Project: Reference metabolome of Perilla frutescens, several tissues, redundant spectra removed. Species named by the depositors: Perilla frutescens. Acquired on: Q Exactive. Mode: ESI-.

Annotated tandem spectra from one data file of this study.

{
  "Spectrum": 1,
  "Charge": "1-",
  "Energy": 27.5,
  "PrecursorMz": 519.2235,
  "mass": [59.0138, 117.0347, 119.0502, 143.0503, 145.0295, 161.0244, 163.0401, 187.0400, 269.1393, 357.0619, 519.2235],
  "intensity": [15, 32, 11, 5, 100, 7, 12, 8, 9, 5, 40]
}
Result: Likely formula C27H36O10 ([M-H]-, ion C27H35O10-). (p = 0.97).
Peak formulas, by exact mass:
519.2235: precursor
269.1393: C14H21O5-
187.0400: C11H7O3-
163.0401: C9H7O3-
161.0244: C9H5O3-
145.0295: C9H5O2-
143.0503: C10H7O-
119.0502: C8H7O-
117.0347: C8H5O-
59.0138: C2H3O2-

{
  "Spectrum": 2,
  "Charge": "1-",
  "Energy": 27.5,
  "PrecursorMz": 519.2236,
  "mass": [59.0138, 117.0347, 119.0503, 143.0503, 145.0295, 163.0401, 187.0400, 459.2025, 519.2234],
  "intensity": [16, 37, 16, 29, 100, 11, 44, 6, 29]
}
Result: Likely formula C27H36O10 ([M-H]-, ion C27H35O10-). (p = 0.98).
Peak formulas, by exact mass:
519.2234: precursor
459.2025: C25H31O8- loss of C2H4O2
187.0400: C11H7O3-
163.0401: C9H7O3-
145.0295: C9H5O2-
143.0503: C10H7O-
119.0503: C8H7O-
117.0347: C8H5O-
59.0138: C2H3O2-

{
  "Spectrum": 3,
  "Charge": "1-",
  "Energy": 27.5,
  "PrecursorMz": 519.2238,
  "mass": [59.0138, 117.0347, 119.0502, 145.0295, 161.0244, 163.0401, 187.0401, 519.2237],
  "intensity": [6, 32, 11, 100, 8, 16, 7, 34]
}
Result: Likely formula C27H36O10 ([M-H]-, ion C27H35O10-). (p = 0.99).
Peak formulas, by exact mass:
519.2237: precursor
187.0401: C11H7O3-
163.0401: C9H7O3-
161.0244: C9H5O3-
145.0295: C9H5O2-
119.0502: C8H7O-
117.0347: C8H5O-
59.0138: C2H3O2-

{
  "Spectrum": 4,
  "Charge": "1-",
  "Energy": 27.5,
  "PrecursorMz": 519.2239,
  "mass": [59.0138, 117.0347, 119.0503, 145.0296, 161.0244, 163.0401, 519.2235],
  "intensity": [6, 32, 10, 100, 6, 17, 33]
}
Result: Likely formula C27H36O10 ([M-H]-, ion C27H35O10-). (p = 0.99).
Peak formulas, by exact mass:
519.2235: precursor
163.0401: C9H7O3-
161.0244: C9H5O3-
145.0296: C9H5O2-
119.0503: C8H7O-
117.0347: C8H5O-
59.0138: C2H3O2-

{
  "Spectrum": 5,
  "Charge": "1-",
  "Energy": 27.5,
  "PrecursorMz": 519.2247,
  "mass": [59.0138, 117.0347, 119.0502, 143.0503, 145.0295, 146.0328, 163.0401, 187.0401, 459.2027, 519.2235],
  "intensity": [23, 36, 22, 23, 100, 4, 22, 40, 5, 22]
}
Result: Likely formula C27H36O10 ([M-H]-, ion C27H35O10-). (p = 0.98).
Peak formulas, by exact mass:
519.2235: precursor
459.2027: C25H31O8- loss of C2H4O2
187.0401: C11H7O3-
163.0401: C9H7O3-
145.0295: C9H5O2-
143.0503: C10H7O-
119.0502: C8H7O-
117.0347: C8H5O-
59.0138: C2H3O2-

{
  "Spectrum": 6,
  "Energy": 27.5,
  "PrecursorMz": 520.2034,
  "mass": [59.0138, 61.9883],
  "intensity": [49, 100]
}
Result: Unknown.

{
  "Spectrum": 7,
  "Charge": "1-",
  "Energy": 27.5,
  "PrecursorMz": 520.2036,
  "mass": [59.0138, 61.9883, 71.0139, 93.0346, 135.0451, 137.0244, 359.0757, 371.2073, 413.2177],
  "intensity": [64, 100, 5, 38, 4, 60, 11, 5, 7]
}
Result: Precursor ion composition C22H34NO13-; no structure assigned.
Peak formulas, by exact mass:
371.2073: C19H31O7- loss of C3H3NO6
137.0244: C7H5O3-
135.0451: C8H7O2-
93.0346: C6H5O-
71.0139: C3H3O2-
59.0138: C2H3O2-

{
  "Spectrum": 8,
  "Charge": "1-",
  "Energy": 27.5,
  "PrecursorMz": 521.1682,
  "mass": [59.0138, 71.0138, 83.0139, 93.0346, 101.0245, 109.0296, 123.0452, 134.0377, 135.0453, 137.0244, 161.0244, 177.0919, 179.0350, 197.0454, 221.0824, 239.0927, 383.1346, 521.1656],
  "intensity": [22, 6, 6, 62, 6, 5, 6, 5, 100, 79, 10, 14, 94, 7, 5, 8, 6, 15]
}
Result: Likely formula C25H30O12 ([M-H]-, ion C25H29O12-). (p = 0.92).
Peak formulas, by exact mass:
521.1656: precursor
383.1346: C18H23O9- loss of C7H6O3
239.0927: C12H15O5-
221.0824: C12H13O4-
197.0454: C9H9O5-
179.0350: C9H7O4-
177.0919: C11H13O2-
161.0244: C9H5O3-
137.0244: C7H5O3-
135.0453: C8H7O2-
123.0452: C7H7O2-
109.0296: C6H5O2-
101.0245: C4H5O3-
93.0346: C6H5O-
83.0139: C4H3O2-
71.0138: C3H3O2-
59.0138: C2H3O2-
